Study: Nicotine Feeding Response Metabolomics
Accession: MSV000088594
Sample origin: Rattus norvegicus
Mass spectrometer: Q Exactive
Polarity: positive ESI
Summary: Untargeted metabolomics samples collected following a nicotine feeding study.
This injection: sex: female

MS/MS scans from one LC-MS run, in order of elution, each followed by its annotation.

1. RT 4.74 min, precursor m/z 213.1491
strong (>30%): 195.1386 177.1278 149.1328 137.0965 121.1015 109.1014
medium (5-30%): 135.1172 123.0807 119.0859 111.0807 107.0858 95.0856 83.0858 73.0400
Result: C12H21O3+; most likely C12H20O3 as [M+H]+. No structure assigned.
Annotated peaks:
195.1386 C12H19O2+ loss of H2O
177.1278 C12H17O+ loss of 2 H2O
149.1328 C11H17+ loss of CH2O2 + H2O
137.0965 C9H13O+ loss of C3H8O2
135.1172 C10H15+ loss of C2H6O3
123.0807 C8H11O+ loss of C4H10O2
121.1015 C9H13+ loss of C3H8O3
119.0859 C9H11+ loss of C3H10O3
111.0807 C7H11O+
109.1014 C8H13+
107.0858 C8H11+
95.0856 C7H11+
83.0858 C6H11+

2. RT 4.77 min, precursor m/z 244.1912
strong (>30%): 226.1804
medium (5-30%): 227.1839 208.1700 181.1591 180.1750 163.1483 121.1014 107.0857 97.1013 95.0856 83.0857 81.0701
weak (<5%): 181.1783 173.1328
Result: C13H26NO3+; most likely C13H25NO3 as [M+H]+. No structure assigned.
Ranked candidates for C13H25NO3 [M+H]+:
13-amino-13-oxotridecanoic acid, NC(=O)CCCCCCCCCCCC(=O)O (in silico), p=0.21
not listed, p=0.79
Annotated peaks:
226.1804 C13H24NO2+ loss of H2O
208.1700 C13H22NO+ loss of 2 H2O
181.1591 C12H21O+ loss of CH5NO2
180.1750 C12H22N+ loss of CH2O2 + H2O
173.1328 C13H17+ loss of H9NO3
163.1483 C12H19+ loss of CH7NO3
121.1014 C9H13+
107.0857 C8H11+
97.1013 C7H13+
95.0856 C7H11+
83.0857 C6H11+
81.0701 C6H9+

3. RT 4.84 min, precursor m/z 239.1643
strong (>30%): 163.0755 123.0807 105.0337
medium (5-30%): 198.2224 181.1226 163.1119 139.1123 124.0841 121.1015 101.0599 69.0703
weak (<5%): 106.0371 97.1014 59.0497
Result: C14H23O3+; most likely C14H22O3 as [M+H]+. No structure assigned.
Ranked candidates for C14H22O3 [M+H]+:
2-[(3S,4R)-4-methyl-2-oxo-3-(3-oxobutyl)cyclohexyl]propanal, CC(=O)CCC1C(=O)C(C(C)C=O)CCC1C, p=0.11
CC(=O)CC=C=C1C(C)(C)CC(O)CC1(C)O, p=0.03
not listed, p=0.86
Annotated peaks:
181.1226 C11H17O2+ loss of C3H6O
163.1119 C11H15O+ loss of C3H8O2
139.1123 C9H15O+
123.0807 C8H11O+
121.1015 C9H13+
105.0337 C7H5O+
101.0599 C5H9O2+
97.1014 C7H13+
69.0703 C5H9+
59.0497 C3H7O+

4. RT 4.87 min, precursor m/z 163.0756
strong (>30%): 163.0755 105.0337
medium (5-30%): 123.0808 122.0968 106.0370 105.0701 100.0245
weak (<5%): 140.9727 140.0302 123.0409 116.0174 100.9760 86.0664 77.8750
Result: Composition C10H11O2+; not identified further.
Ranked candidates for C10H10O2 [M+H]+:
Benzoylacetone, CC(=O)CC(=O)c1ccccc1, p=0.23
Allyl benzoate, C=CCOC(=O)c1ccccc1, p=0.10
not listed, p=0.67
Annotated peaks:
163.0755 precursor
105.0701 C8H9+ loss of C2H2O2
105.0337 C7H5O+ loss of C3H6O

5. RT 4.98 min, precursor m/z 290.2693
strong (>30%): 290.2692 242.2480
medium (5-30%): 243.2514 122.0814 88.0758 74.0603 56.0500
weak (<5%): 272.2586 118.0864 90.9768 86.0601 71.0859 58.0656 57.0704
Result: Composition C16H36NO3+; not identified further.
Annotated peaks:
290.2692 precursor
272.2586 C16H34NO2+ loss of H2O
242.2480 C15H32NO+ loss of CH4O2
122.0814 C4H12NO3+
118.0864 C5H12NO2+
88.0758 C4H10NO+
74.0603 C3H8NO+
71.0859 C5H11+
58.0656 C3H8N+
57.0704 C4H9+
56.0500 C3H6N+

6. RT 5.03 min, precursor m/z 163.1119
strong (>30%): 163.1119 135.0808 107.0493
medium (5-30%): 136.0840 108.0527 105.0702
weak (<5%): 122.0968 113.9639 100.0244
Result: Composition C11H15O+; not identified further.
Ranked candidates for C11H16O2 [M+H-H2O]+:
1-(4-ethoxyphenyl)propan-1-ol, CCOc1ccc(C(O)CC)cc1, p=0.18
not listed, p=0.82
Annotated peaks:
163.1119 precursor
135.0808 C9H11O+ loss of C2H4
107.0493 C7H7O+ loss of C4H8
105.0702 C8H9+ loss of C3H6O

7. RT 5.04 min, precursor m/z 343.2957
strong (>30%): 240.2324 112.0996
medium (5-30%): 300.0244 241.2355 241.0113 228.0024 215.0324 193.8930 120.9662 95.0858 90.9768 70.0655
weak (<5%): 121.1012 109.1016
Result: Composition C19H39N2O3+; not identified further. Likely class: Carboxylic acids and derivatives.
Annotated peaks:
240.2324 C15H30NO+
121.1012 C9H13+
109.1016 C8H13+
95.0858 C7H11+
70.0655 C4H8N+

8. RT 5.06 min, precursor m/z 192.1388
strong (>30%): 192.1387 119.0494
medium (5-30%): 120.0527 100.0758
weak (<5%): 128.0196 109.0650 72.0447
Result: Composition C12H18NO+; not identified further.
Annotated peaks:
192.1387 precursor
119.0494 C8H7O+ loss of C4H11N
100.0758 C5H10NO+ loss of C7H8

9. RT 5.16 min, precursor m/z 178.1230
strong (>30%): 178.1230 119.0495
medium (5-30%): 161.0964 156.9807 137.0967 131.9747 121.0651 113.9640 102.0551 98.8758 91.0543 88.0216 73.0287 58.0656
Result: Composition C11H16NO+; not identified further.
Ranked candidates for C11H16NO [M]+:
trimethyl(phenacyl)azanium, C[N+](C)(C)CC(=O)c1ccccc1, p=0.26
(2-formylphenyl)methyl-trimethylazanium, C[N+](C)(C)Cc1ccccc1C=O, p=0.20
(3-formylphenyl)methyl-trimethylazanium, C[N+](C)(C)Cc1cccc(C=O)c1, p=0.13
[(E)-2-(4-hydroxyphenyl)ethenyl]-trimethylazanium, C[N+](C)(C)C=Cc1ccc(O)cc1, p=0.12
(4-formylphenyl)methyl-trimethylazanium, C[N+](C)(C)Cc1ccc(C=O)cc1, p=0.05
not listed, p=0.24
Annotated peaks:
178.1230 precursor
161.0964 C11H13O+ loss of NH3
137.0967 C9H13O+ loss of C2H3N
121.0651 C8H9O+ loss of C3H7N
119.0495 C8H7O+ loss of C3H9N
91.0543 C7H7+ loss of C4H9NO
58.0656 C3H8N+

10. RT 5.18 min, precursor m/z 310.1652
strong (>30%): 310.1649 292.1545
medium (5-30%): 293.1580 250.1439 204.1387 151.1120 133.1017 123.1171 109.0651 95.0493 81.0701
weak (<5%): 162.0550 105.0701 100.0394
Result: Composition C16H24NO5+; not identified further.
Annotated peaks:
310.1649 precursor
292.1545 C16H22NO4+ loss of H2O
250.1439 C14H20NO3+ loss of C2H4O2
204.1387 C13H18NO+
162.0550 C9H8NO2+
151.1120 C10H15O+
133.1017 C10H13+
123.1171 C9H15+
109.0651 C7H9O+
105.0701 C8H9+
100.0394 C4H6NO2+
95.0493 C6H7O+
81.0701 C6H9+

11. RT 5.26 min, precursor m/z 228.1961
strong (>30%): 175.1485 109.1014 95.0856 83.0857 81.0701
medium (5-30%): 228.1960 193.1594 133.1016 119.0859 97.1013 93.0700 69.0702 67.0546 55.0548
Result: Composition C13H26NO2+; not identified further.
Annotated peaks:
228.1960 precursor
193.1594 C13H21O+ loss of H2O + NH3
175.1485 C13H19+ loss of 2 H2O + NH3
133.1016 C10H13+ loss of C3H13NO2
119.0859 C9H11+
109.1014 C8H13+
97.1013 C7H13+
95.0856 C7H11+
93.0700 C7H9+
83.0857 C6H11+
81.0701 C6H9+
69.0702 C5H9+
67.0546 C5H7+
55.0548 C4H7+

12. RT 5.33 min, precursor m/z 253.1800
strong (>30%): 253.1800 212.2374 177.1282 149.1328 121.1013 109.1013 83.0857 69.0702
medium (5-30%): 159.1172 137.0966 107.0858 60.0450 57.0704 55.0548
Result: Composition C15H25O3+; not identified further.
Annotated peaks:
253.1800 precursor
177.1282 C12H17O+ loss of C3H8O2
159.1172 C12H15+ loss of C3H10O3
149.1328 C11H17+
137.0966 C9H13O+
121.1013 C9H13+
109.1013 C8H13+
107.0858 C8H11+
83.0857 C6H11+
69.0702 C5H9+
57.0704 C4H9+
55.0548 C4H7+

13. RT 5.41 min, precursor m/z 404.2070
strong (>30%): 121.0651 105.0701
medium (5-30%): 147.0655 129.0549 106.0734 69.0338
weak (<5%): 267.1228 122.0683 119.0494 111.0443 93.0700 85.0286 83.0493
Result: C22H30NO6+; most likely C22H26O6 as [M+NH4]+. No structure assigned.
Ranked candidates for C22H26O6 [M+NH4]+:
Cc1ccc(C2OC3COC(c4ccc(C)cc4)OC3C(C(O)CO)O2)cc1, p=0.47
Cc1ccc(C2OCC(C(O)C(O)C3COC(c4ccc(C)cc4)O3)O2)cc1, p=0.09
Cc1ccccc1C1OC2COC(c3ccccc3C)OC2C(C(O)CO)O1, p=0.04
Cc1ccc(C2OCC(C3OC(c4ccc(C)cc4)OC3C(O)CO)O2)cc1, p=0.03
not listed, p=0.37
Annotated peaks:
147.0655 C6H11O4+
129.0549 C6H9O3+
121.0651 C8H9O+
105.0701 C8H9+
69.0338 C4H5O+

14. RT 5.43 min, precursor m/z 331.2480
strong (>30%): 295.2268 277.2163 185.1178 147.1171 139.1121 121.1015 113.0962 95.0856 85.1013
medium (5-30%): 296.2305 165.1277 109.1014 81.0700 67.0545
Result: Level 3: related to FA 18:1;O2, with +O (+15.9949 Da). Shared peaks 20, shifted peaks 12. Formula C18H34O5, [M+H]+. The scaffold is a hypothesis.
Annotated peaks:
295.2268 C18H31O3+ loss of 2 H2O
277.2163 C18H29O2+ loss of 3 H2O
165.1277 C11H17O+
147.1171 C11H15+
139.1121 C9H15O+
121.1015 C9H13+
113.0962 C7H13O+
109.1014 C8H13+
95.0856 C7H11+
85.1013 C6H13+
81.0700 C6H9+
67.0545 C5H7+

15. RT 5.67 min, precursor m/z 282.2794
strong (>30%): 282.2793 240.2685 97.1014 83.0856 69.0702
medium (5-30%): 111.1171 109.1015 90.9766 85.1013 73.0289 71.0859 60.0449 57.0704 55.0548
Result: Composition C18H36NO+; not identified further.
Ranked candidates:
N-[(E)-hexadec-2-enyl]acetamide, CCCCCCCCCCCCCC=CCNC(C)=O as [M+H]+, p=0.38
N-[(2S,3R)-3-hydroxyhexadecan-2-yl]acetamide, CCCCCCCCCCCCCC(O)C(C)NC(C)=O as [M+H-H2O]+, p=0.08
not listed, p=0.54
Annotated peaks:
282.2793 precursor
240.2685 C16H34N+ loss of C2H2O
111.1171 C8H15+
109.1015 C8H13+
97.1014 C7H13+
85.1013 C6H13+
83.0856 C6H11+
71.0859 C5H11+
69.0702 C5H9+
60.0449 C2H6NO+
57.0704 C4H9+
55.0548 C4H7+

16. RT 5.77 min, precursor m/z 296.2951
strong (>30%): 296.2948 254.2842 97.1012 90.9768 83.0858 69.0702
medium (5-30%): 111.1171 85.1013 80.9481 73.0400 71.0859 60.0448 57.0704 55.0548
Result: Composition C19H38NO+; not identified further.
Annotated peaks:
296.2948 precursor
254.2842 C17H36N+ loss of C2H2O
111.1171 C8H15+
97.1012 C7H13+
85.1013 C6H13+
83.0858 C6H11+
71.0859 C5H11+
69.0702 C5H9+
60.0448 C2H6NO+
57.0704 C4H9+
55.0548 C4H7+

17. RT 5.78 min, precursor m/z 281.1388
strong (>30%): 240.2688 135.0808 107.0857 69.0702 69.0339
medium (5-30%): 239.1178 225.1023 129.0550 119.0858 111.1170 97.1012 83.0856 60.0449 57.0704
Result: Composition C15H21O5+; not identified further.
Annotated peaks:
135.0808 C9H11O+
129.0550 C6H9O3+
119.0858 C9H11+
111.1170 C8H15+
107.0857 C8H11+
97.1012 C7H13+
83.0856 C6H11+
69.0702 C5H9+
69.0339 C4H5O+
57.0704 C4H9+

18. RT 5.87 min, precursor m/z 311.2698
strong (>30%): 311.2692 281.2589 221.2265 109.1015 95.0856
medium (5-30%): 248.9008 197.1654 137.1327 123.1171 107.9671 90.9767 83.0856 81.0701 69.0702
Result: Composition C18H35N2O2+; not identified further.
Annotated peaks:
311.2692 precursor
281.2589 C17H33N2O+ loss of CH2O
221.2265 C16H29+ loss of C2H6N2O2
197.1654 C11H21N2O+
137.1327 C10H17+
123.1171 C9H15+
109.1015 C8H13+
95.0856 C7H11+
83.0856 C6H11+
81.0701 C6H9+
69.0702 C5H9+

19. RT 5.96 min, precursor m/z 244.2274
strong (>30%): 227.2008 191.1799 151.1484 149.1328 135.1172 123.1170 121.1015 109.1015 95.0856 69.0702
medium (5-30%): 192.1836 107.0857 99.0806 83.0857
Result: Composition C14H30NO2+; not identified further.
Annotated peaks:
227.2008 C14H27O2+ loss of NH3
191.1799 C14H23+ loss of 2 H2O + NH3
151.1484 C11H19+ loss of C3H11NO2
149.1328 C11H17+ loss of C3H13NO2
123.1170 C9H15+
121.1015 C9H13+
109.1015 C8H13+
107.0857 C8H11+
99.0806 C6H11O+
95.0856 C7H11+
83.0857 C6H11+
69.0702 C5H9+

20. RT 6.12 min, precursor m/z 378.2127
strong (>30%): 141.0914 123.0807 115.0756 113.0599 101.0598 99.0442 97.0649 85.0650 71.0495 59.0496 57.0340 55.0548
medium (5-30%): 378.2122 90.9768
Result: Composition C17H32NO8+; not identified further.
Ranked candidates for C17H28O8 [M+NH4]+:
C(OCC(COCC1CO1)(COCC1CO1)COCC1CO1)C1CO1, p=0.23
not listed, p=0.77
Annotated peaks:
378.2122 precursor
141.0914 C8H13O2+
123.0807 C8H11O+
115.0756 C6H11O2+
113.0599 C6H9O2+
101.0598 C5H9O2+
99.0442 C5H7O2+
97.0649 C6H9O+
85.0650 C5H9O+
71.0495 C4H7O+
59.0496 C3H7O+
57.0340 C3H5O+
55.0548 C4H7+
